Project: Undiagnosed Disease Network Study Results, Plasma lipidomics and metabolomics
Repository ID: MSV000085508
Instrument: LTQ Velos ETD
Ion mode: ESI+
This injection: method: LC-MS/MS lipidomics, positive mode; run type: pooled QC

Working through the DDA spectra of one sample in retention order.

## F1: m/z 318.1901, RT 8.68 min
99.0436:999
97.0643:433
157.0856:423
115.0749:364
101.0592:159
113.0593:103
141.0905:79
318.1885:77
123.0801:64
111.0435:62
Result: Likely formula C15H24O6 ([M+NH4]+, ion C15H28NO6+). Confidence 0.93.
Peak formulas, by exact mass: 97.0643 C6H9O+; 99.0436 C5H7O2+; 101.0592 C5H9O2+; 111.0435 C6H7O2+; 113.0593 C6H9O2+; 115.0749 C6H11O2+; 123.0801 C8H11O+ (C7H17NO5 lost); 141.0905 C8H13O2+ (C7H15NO4 lost); 157.0856 C8H13O3+ (C7H15NO3 lost); 318.1885 C15H28NO6+ precursor

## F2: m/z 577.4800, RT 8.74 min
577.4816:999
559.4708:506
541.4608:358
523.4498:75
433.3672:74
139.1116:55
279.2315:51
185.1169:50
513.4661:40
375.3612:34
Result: Ion formula C36H65O5+; adduct and structure open. Confidence 0.99.
Peak formulas, by exact mass: 139.1116 C9H15O+; 185.1169 C10H17O3+; 279.2315 C18H31O2+; 375.3612 C26H47O+; 433.3672 C28H49O3+ (C8H16O2 lost); 513.4661 C35H61O2+ (CH2O2 + H2O lost); 523.4498 C36H59O2+ (3 H2O lost); 541.4608 C36H61O3+ (2 H2O lost); 559.4708 C36H63O4+ (H2O lost); 577.4816 C36H65O5+ precursor

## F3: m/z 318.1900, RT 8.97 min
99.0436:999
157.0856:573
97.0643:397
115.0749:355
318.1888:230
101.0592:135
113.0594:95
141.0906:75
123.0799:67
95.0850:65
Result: Ion formula C15H28NO6+; adduct and structure open. Confidence 0.99.
Peak formulas, by exact mass: 95.0850 C7H11+; 97.0643 C6H9O+; 99.0436 C5H7O2+; 101.0592 C5H9O2+; 113.0594 C6H9O2+; 115.0749 C6H11O2+; 123.0799 C8H11O+ (C7H17NO5 lost); 141.0906 C8H13O2+ (C7H15NO4 lost); 157.0856 C8H13O3+ (C7H15NO3 lost); 318.1888 C15H28NO6+ precursor

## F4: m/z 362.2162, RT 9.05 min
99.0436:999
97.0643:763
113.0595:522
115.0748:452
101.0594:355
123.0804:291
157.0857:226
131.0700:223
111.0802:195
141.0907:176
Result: Ion formula C17H32NO7+; adduct and structure open. Confidence 0.97.
Peak formulas, by exact mass: 97.0643 C6H9O+; 99.0436 C5H7O2+; 101.0594 C5H9O2+; 111.0802 C7H11O+; 113.0595 C6H9O2+; 115.0748 C6H11O2+; 123.0804 C8H11O+; 131.0700 C6H11O3+; 141.0907 C8H13O2+; 157.0857 C8H13O3+

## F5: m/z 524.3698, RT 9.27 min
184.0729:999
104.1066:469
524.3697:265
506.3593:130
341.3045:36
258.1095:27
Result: Level 3: LPC 18:0 | C26H54NO7P | [M+H]+. Branching and the place of the chain on the backbone are not determined.
Peak formulas, by exact mass: 104.1066 C5H14NO+; 184.0729 C5H15NO4P+; 506.3593 C26H53NO6P+ (H2O lost); 524.3697 C26H55NO7P+ precursor

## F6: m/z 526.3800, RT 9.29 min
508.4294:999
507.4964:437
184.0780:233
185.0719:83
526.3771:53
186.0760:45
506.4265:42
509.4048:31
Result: No confident match or formula.

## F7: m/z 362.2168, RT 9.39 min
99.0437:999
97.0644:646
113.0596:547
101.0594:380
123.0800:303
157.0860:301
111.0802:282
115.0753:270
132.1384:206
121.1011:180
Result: Ion formula C17H32NO7+; adduct and structure open. Confidence 0.97.
Peak formulas, by exact mass: 97.0644 C6H9O+; 99.0437 C5H7O2+; 101.0594 C5H9O2+; 111.0802 C7H11O+; 113.0596 C6H9O2+; 115.0753 C6H11O2+; 121.1011 C9H13+; 123.0800 C8H11O+; 157.0860 C8H13O3+

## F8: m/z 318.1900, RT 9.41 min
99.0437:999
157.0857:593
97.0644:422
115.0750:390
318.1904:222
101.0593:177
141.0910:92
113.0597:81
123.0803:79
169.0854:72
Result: Ion formula C15H28NO6+; adduct and structure open. Confidence 0.99.
Peak formulas, by exact mass: 97.0644 C6H9O+; 99.0437 C5H7O2+; 101.0593 C5H9O2+; 113.0597 C6H9O2+; 115.0750 C6H11O2+; 123.0803 C8H11O+ (C7H17NO5 lost); 141.0910 C8H13O2+ (C7H15NO4 lost); 157.0857 C8H13O3+ (C7H15NO3 lost); 169.0854 C9H13O3+ (C6H15NO3 lost); 318.1904 C15H28NO6+ precursor
